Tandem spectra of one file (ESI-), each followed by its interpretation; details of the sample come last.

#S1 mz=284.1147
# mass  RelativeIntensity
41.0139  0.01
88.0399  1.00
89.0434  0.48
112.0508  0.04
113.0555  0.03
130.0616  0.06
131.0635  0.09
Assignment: No annotation. Retention time: 5.6 min.

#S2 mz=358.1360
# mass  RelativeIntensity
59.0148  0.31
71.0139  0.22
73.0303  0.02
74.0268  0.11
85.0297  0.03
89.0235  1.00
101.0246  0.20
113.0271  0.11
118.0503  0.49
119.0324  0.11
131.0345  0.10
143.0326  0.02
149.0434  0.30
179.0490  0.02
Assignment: Ion formula C12H24NO11-; adduct and structure open. (p = 0.91). Retention time: 5.7 min.
Assigned peaks: 59.0148: C2H3O2- | 71.0139: C3H3O2- | 89.0235: C3H5O3- | 101.0246: C4H5O3- | 118.0503: C4H8NO3- | 131.0345: C5H7O4-

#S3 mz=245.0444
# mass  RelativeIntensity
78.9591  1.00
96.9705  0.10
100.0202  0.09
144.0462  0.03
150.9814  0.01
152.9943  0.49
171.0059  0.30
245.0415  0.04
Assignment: Ion formula C6H14O8P-; adduct and structure open. (p = 1.00). Retention time: 5.8 min.
Assigned peaks: 78.9591: O3P- (C6H14O5 lost) | 96.9705: H2O4P- (C6H12O4 lost) | 171.0059: C3H8O6P- (C3H6O2 lost) | 245.0415: C6H14O8P- precursor

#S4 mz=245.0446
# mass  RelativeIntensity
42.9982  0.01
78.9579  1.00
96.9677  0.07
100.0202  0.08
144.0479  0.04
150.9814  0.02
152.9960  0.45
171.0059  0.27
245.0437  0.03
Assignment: Ion formula C6H14O8P-; adduct and structure open. (p = 1.00). Retention time: 5.8 min.
Assigned peaks: 78.9579: O3P- (C6H14O5 lost) | 152.9960: C3H6O5P- (C3H8O3 lost) | 171.0059: C3H8O6P- (C3H6O2 lost) | 245.0437: C6H14O8P- precursor

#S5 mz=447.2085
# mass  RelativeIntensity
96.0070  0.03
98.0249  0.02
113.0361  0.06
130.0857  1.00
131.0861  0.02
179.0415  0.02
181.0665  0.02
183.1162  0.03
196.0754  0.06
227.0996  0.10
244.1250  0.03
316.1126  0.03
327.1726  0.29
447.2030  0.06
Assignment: Likely formula C18H32N4O9 ([M-H]-, ion C18H31N4O9-). (p = 0.96). Retention time: 5.9 min.
Candidates for C18H32N4O9 [M-H]-, with the chance of each: CC(=O)NC1C(NC(=O)CC(N)C(=O)NC(CC(C)C)C(=O)O)OC(CO)C(O)C1O (in silico) (0.09) | CCC(C)C(NC(=O)C(N)CC(=O)NC1OC(CO)C(O)C(O)C1NC(C)=O)C(=O)O (in silico) (0.04) | other (0.87)
Assigned peaks: 113.0361: C4H5N2O2- | 227.0996: C5H15N4O6-

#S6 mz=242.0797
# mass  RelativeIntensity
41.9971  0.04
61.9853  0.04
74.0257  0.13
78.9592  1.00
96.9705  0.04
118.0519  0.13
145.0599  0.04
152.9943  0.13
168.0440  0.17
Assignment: Ion formula C7H17NO6P-; adduct and structure open. Likely class: Organic phosphoric acids and derivatives. (p = 1.00). Retention time: 5.9 min.
Assigned peaks: 74.0257: C2H4NO2- (C5H13O4P lost) | 78.9592: O3P- (C7H17NO3 lost) | 96.9705: H2O4P- (C7H15NO2 lost) | 118.0519: C4H8NO3- (C3H9O3P lost) | 168.0440: C4H11NO4P- (C3H6O2 lost)

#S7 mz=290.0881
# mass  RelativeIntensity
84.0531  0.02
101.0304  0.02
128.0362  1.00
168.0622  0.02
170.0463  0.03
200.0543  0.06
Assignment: Likely formula C11H17NO8 ([M-H]-, ion C11H16NO8-). (p = 0.98). Retention time: 6.0 min.
Candidates for C11H17NO8 [M-H]-, with the chance of each: N-Fructosyl pyroglutamate, O=C(O)C1CCC(=O)N1CC1(O)OC(CO)C(O)C1O (0.30) | O=C(O)C1CCC(=O)N1CC1(O)OCC(O)C(O)C1O (0.17) | O=C(CN1C(=O)CCC1C(=O)O)C(O)C(O)C(O)CO (0.05) | other (0.48)
Assigned peaks: 128.0362: C5H6NO3- (C6H10O5 lost)

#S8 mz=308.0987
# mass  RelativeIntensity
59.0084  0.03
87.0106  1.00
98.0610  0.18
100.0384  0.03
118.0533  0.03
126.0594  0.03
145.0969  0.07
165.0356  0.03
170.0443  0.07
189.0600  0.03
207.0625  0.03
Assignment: [M-H]- of N-acetylneuraminate (C11H19NO9); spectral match. CC(O)=NC1C(O)CC(O)(C(=O)O)OC1C(O)C(O)CO The spectrum does not separate it from Aceneuramic acid (CC(=O)NC(C(O)CC(=O)C(=O)O)C(O)C(O)C(O)CO). (Organic oxygen compounds > Organooxygen compounds). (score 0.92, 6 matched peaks). Retention time: 6.1 min.
Assigned peaks: 98.0610: C5H8NO-

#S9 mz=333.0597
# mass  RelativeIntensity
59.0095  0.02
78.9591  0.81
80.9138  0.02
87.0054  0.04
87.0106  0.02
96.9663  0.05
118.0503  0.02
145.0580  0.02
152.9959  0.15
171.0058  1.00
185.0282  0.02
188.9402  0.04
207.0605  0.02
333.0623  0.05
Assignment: Likely formula C9H19O11P ([M-H]-, ion C9H18O11P-). (p = 0.93). Retention time: 6.1 min.
Candidates for C9H19O11P [M-H]-, with the chance of each: Glycerylphosphoinositol, O=P(O)(OCC(O)CO)OC1C(O)C(O)C(O)C(O)C1O (0.10) | O=P(O)(OCC(O)CO)OC1OC(CO)C(O)C(O)C1O (0.03) | other (0.87)
Assigned peaks: 78.9591: O3P- | 152.9959: C3H6O5P- (C6H12O6 lost) | 171.0058: C3H8O6P- (C6H10O5 lost) | 333.0623: C9H18O11P- precursor

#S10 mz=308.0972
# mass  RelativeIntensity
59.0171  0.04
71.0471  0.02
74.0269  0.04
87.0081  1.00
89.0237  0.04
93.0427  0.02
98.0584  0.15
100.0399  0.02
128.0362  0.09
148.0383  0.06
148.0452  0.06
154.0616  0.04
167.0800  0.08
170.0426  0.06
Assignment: C11H19NO9, [M-H]-: N-acetylneuraminate or an isomer (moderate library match). CC(O)=NC1C(O)CC(O)(C(=O)O)OC1C(O)C(O)CO Could also be Aceneuramic acid (CC(=O)NC(C(O)CC(=O)C(=O)O)C(O)C(O)C(O)CO). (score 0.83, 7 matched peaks). Retention time: 6.2 min.
Assigned peaks: 87.0081: C3H3O3- | 100.0399: C4H6NO2-

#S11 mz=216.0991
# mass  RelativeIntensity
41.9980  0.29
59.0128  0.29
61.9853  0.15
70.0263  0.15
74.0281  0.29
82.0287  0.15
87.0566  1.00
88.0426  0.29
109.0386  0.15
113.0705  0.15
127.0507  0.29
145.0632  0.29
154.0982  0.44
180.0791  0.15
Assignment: Ion formula C8H14N3O4-; adduct and structure open. Likely class: Carboxylic acids and derivatives. (p = 1.00). Retention time: 6.2 min.
Assigned peaks: 41.9980: CNO- (C7H14N2O3 lost) | 82.0287: C4H4NO- (C4H10N2O3 lost) | 87.0566: C3H7N2O- (C5H7NO3 lost) | 127.0507: C5H7N2O2- (C3H7NO2 lost) | 145.0632: C8H7N3-• | 154.0982: C7H12N3O- (CH2O3 lost) | 180.0791: C8H10N3O2- (2 H2O lost)

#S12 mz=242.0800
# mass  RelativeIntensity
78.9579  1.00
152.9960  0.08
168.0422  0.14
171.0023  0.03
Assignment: Ion formula C7H17NO6P-; adduct and structure open. (p = 1.00). Retention time: 6.2 min.
Assigned peaks: 78.9579: O3P- (C7H17NO3 lost) | 152.9960: C3H6O5P- (C4H11NO lost) | 168.0422: C4H11NO4P- (C3H6O2 lost)

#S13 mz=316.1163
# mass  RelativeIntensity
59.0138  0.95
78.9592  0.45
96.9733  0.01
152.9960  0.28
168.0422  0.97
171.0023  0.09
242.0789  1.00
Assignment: C8H20NO6P, seen as [M+CH3COO]-; assigned to Glycero-3-phosphocholine, C[N+](C)(C)CCOP(=O)([O-])OCC(O)CO. Likely class: Glycerophospholipids. (p = 0.99). Retention time: 6.2 min.
Candidates for C8H20NO6P [M+CH3COO]-, with the chance of each: Glycero-3-phosphocholine, C[N+](C)(C)CCOP(=O)([O-])OCC(O)CO (0.99) | other (0.01)
Assigned peaks: 59.0138: C2H3O2- | 78.9592: O3P- metaphosphate | 152.9960: C3H6O5P- glycerophosphate minus water | 168.0422: C4H11NO4P- (C6H12O4 lost) | 242.0789: C7H17NO6P- (C3H6O2 lost)

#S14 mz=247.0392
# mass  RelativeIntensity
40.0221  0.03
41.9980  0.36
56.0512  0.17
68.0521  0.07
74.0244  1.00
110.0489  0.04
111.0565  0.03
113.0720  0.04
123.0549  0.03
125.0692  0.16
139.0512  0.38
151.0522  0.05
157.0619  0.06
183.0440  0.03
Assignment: Likely formula C8H12N2O5S ([M-H]-, ion C8H11N2O5S-). Likely class: Carboxylic acids and derivatives. (p = 0.99). Retention time: 6.2 min.
Assigned peaks: 41.9980: CNO- | 56.0512: C3H6N- (C5H5NO5S lost) | 74.0244: C2H4NO2- (C6H7NO3S lost) | 139.0512: C6H7N2O2- (C2H4O3S lost) | 151.0522: C7H7N2O2- (CH4O3S lost) | 157.0619: C6H9N2O3- (C2H2O2S lost)

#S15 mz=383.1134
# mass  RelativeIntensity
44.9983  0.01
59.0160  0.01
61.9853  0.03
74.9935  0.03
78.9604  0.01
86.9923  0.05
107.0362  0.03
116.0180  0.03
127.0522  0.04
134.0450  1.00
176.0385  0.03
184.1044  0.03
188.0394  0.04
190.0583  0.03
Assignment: Tentative: S-adenosylhomocysteine (C14H20N6O5S, [M-H]-), Nc1ncnc2c1ncn2C1OC(CSCCC(N)C(=O)O)C(O)C1O, or a close isomer. Compound class: Nucleosides, nucleotides, and analogues / 5-deoxyribonucleosides. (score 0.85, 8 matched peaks). Retention time: 6.2 min.
Assigned peaks: 107.0362: C4H3N4- | 134.0450: C4H8NO4- | 176.0385: C6H10NO3S- | 188.0394: C7H10NO3S- (C7H9N5O2 lost)

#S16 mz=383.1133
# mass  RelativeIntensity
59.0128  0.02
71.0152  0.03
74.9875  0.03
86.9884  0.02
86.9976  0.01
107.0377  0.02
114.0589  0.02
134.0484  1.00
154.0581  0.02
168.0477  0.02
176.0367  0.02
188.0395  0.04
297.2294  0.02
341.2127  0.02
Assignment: Putatively S-adenosylhomocysteine (C14H20N6O5S, [M-H]-): n1cnc(N)c2ncn(C3OC(CSCCC(N)C(=O)O)C(O)C3O)c12. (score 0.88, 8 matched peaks). Retention time: 6.2 min.
Assigned peaks: 188.0395: C7H10NO3S- (C7H9N5O2 lost)

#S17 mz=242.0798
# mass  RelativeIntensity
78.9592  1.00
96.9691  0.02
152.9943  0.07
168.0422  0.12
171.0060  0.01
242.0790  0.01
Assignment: Ion formula C7H17NO6P-; adduct and structure open. (p = 1.00). Retention time: 6.3 min.
Assigned peaks: 78.9592: O3P- (C7H17NO3 lost) | 168.0422: C4H11NO4P- (C3H6O2 lost) | 242.0790: C7H17NO6P- precursor

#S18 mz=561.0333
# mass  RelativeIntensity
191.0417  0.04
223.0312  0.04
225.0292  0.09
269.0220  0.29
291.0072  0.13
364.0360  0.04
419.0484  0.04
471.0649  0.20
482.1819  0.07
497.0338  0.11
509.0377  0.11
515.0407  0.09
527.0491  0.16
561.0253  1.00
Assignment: Unknown. Retention time: 6.3 min.

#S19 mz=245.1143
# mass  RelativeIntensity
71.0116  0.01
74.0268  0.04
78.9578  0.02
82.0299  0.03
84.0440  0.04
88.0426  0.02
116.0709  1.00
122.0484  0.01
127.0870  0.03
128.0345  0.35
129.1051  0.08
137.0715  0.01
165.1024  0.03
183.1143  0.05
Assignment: Ion formula C10H17N2O5-; adduct and structure open. Likely class: Carboxylic acids and derivatives. (p = 1.00). Retention time: 6.3 min.
Assigned peaks: 116.0709: C5H10NO2- (C5H7NO3 lost) | 128.0345: C5H6NO3- (C5H11NO2 lost) | 183.1143: C9H15N2O2- (CH2O3 lost)

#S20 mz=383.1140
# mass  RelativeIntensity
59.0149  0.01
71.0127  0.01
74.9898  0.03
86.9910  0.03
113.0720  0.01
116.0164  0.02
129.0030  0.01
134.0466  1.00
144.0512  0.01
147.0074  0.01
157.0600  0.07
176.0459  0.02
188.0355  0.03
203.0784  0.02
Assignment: C14H20N6O5S, seen as [M-H]-. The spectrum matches S-adenosylhomocysteine, C1(n2cnc3c(N)ncnc32)OC(CSCCC(N)C(=O)O)C(O)C1O (MSI level 2). Belongs to 5-deoxyribonucleosides. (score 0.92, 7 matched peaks). Retention time: 6.3 min.
Assigned peaks: 86.9910: C3H3OS-

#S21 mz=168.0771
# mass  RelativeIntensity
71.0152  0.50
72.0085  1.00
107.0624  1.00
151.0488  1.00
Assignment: Likely formula C7H11N3O2 ([M-H]-, ion C7H10N3O2-). Likely class: Carboxylic acids and derivatives. (p = 0.96). Retention time: 6.3 min.
Candidates for C7H11N3O2 [M-H]-, with the chance of each: 3-methylhistidine, Cn1cncc1CC(N)C(=O)O (0.30) | 1-Methyl-L-histidine, Cn1cnc(CC(N)C(=O)O)c1 (0.30) | other (0.40)
Assigned peaks: 72.0085: C2H2NO2- (C5H8N2 lost) | 107.0624: C6H7N2- (CH3NO2 lost)

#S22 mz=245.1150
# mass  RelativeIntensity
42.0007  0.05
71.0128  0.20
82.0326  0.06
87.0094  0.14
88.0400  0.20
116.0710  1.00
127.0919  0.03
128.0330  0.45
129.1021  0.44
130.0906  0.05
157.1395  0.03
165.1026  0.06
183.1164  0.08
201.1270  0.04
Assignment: Ion formula C10H17N2O5-; adduct and structure open. Likely class: Carboxylic acids and derivatives. (p = 0.98). Retention time: 6.4 min.
Assigned peaks: 71.0128: C3H3O2- (C7H14N2O3 lost) | 87.0094: C3H3O3- (C7H14N2O2 lost) | 88.0400: C3H6NO2- (C7H11NO3 lost) | 116.0710: C5H10NO2- (C5H7NO3 lost) | 129.1021: C6H13N2O- (C4H4O4 lost) | 165.1026: C9H13N2O- (CH4O4 lost)

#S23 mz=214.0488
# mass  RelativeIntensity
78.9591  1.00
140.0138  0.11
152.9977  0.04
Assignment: Ion formula C5H13NO6P-; adduct and structure open. Likely class: Glycerophospholipids. (p = 1.00). Retention time: 6.4 min.
Assigned peaks: 78.9591: O3P- (C5H13NO3 lost)

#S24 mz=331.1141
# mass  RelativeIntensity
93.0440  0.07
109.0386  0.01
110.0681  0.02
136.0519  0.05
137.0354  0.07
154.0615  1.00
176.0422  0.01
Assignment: [2M+Na-2H]- of histidine (C6H9N3O2); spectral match. NC(Cc1cnc[nH]1)C(=O)O. (Organic acids and derivatives > Carboxylic acids and derivatives). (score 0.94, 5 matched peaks). Retention time: 6.5 min.
Assigned peaks: 93.0440: C3H6N2Na- | 136.0519: C6H6N3O- (C6H10N3NaO3 lost) | 137.0354: C6H5N2O2- (C6H11N4NaO2 lost) | 154.0615: C6H8N3O2- (C6H8N3NaO2 lost)

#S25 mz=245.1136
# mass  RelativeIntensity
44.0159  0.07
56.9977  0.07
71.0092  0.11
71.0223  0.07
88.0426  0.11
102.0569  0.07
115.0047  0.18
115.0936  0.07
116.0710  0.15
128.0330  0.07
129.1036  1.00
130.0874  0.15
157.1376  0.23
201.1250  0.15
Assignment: Likely formula C10H18N2O5 ([M-H]-, ion C10H17N2O5-). Likely class: Carboxylic acids and derivatives. (p = 0.94). Retention time: 6.5 min.
Candidates for C10H18N2O5 [M-H]-, with the chance of each: Ile-Asp, CCC(C)C(N)C(=O)NC(CC(=O)O)C(=O)O (0.25) | Leu-Asp, CC(C)CC(N)C(=O)NC(CC(=O)O)C(=O)O (0.19) | other (0.56)
Assigned peaks: 56.9977: C2HO2- (C8H16N2O3 lost) | 102.0569: C4H8NO2- (C6H9NO3 lost) | 115.0047: C4H3O4- (C6H14N2O lost) | 116.0710: C5H10NO2- (C5H7NO3 lost) | 129.1036: C6H13N2O- (C4H4O4 lost) | 130.0874: C6H12NO2- (C4H5NO3 lost) | 201.1250: C9H17N2O3- (CO2 lost)

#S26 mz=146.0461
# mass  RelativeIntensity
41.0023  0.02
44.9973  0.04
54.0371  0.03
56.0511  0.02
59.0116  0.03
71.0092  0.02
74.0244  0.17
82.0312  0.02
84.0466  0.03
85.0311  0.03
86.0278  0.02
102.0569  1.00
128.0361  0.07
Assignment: [M-H]-, C5H9NO4, NC(CCC(=O)O)C(=O)O, glutamic acid [level 2]. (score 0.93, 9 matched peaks). Retention time: 6.6 min.
Assigned peaks: 41.0023: C2HO- (C3H7NO3 lost) | 44.9973: CHO2- (C4H7NO2 lost) | 56.0511: C3H6N- (C2H2O4 lost) | 74.0244: C2H4NO2- glycinate | 84.0466: C4H6NO- (CH2O3 lost) | 102.0569: C4H8NO2- (CO2 lost) | 128.0361: C5H6NO3- (H2O lost)

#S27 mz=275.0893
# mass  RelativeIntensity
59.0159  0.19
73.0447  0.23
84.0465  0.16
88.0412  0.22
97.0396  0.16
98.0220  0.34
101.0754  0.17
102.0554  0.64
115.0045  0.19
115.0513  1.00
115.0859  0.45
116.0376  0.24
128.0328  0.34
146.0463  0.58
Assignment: Ion formula C10H15N2O7-; adduct and structure open. Likely class: Carboxylic acids and derivatives. (p = 1.00). Retention time: 6.7 min.
Assigned peaks: 84.0465: C4H6NO- (C6H9NO6 lost) | 88.0412: C3H6NO2- (C7H9NO5 lost) | 97.0396: C4H5N2O- (C6H10O6 lost) | 102.0554: C4H8NO2- (C6H7NO5 lost) | 115.0045: C4H3O4- (C6H12N2O3 lost) | 115.0513: C4H7N2O2- (C6H8O5 lost) | 116.0376: C7H4N2-• | 146.0463: C5H8NO4- (C5H7NO3 lost)

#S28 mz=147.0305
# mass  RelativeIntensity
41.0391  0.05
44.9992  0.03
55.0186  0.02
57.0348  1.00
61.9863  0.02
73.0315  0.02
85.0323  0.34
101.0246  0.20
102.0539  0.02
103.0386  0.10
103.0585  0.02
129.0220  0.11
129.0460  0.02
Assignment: [M-H]-, C5H8O5, O=C(O)CCC(O)C(=O)O, 2-Hydroxyglutaric acid [level 2]. Class: Organic acids and derivatives > Hydroxy acids and derivatives. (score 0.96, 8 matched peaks). Retention time: 6.7 min.
Assigned peaks: 41.0391: C3H5- (C2H2O5 lost) | 44.9992: CHO2- (C4H6O3 lost) | 55.0186: C3H3O- (C2H4O4 lost) | 57.0348: C3H5O- (C2H2O4 lost) | 101.0246: C4H5O3- (CH2O2 lost)

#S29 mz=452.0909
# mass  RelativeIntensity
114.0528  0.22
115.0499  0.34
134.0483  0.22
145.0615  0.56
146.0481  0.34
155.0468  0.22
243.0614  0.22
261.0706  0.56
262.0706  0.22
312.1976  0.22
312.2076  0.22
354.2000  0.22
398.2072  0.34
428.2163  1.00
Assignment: No annotation. Retention time: 6.7 min.

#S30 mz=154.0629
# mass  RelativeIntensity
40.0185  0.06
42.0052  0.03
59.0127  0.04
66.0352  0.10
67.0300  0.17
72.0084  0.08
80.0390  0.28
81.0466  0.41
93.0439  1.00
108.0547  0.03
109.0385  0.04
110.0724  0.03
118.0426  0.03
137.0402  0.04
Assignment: [M-H]-, C6H9N3O2, NC(Cc1cnc[nH]1)C(=O)O, histidine [level 2]. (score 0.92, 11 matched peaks). Retention time: 6.8 min.
Assigned peaks: 66.0352: C4H4N- (C2H4N2O2 lost) | 67.0300: C3H3N2- (C3H5NO2 lost) | 72.0084: C2H2NO2- (C4H6N2 lost) | 80.0390: C4H4N2-• | 81.0466: C4H5N2- (C2H3NO2 lost) | 110.0724: C5H8N3- (CO2 lost)

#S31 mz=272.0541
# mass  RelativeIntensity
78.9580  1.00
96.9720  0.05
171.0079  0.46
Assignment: Likely formula C7H16NO8P ([M-H]-, ion C7H15NO8P-). (p = 0.99). Retention time: 6.9 min.
Assigned peaks: 78.9580: O3P- (C7H15NO5 lost) | 171.0079: C6H6NO3P-•

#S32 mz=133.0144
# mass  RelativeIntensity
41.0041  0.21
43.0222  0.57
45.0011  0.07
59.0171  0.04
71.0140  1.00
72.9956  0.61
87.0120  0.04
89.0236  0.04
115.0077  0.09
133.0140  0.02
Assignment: [M-H]- of Malic acid (C4H6O5); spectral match. O=C(O)CC(O)C(=O)O. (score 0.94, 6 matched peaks). Retention time: 7.0 min.
Assigned peaks: 41.0041: C2HO- (C2H4O4 lost) | 71.0140: C3H3O2- (CH2O3 lost) | 133.0140: C4H5O5- precursor

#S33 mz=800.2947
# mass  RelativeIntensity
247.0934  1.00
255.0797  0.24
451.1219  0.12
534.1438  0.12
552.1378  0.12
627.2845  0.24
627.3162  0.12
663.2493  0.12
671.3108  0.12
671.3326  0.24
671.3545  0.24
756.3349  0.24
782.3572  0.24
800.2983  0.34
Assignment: No annotation. Retention time: 7.0 min.

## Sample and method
Organism: Homo sapiens
Mass spectrometer: ABI Sciex 6600 TripleTOF
This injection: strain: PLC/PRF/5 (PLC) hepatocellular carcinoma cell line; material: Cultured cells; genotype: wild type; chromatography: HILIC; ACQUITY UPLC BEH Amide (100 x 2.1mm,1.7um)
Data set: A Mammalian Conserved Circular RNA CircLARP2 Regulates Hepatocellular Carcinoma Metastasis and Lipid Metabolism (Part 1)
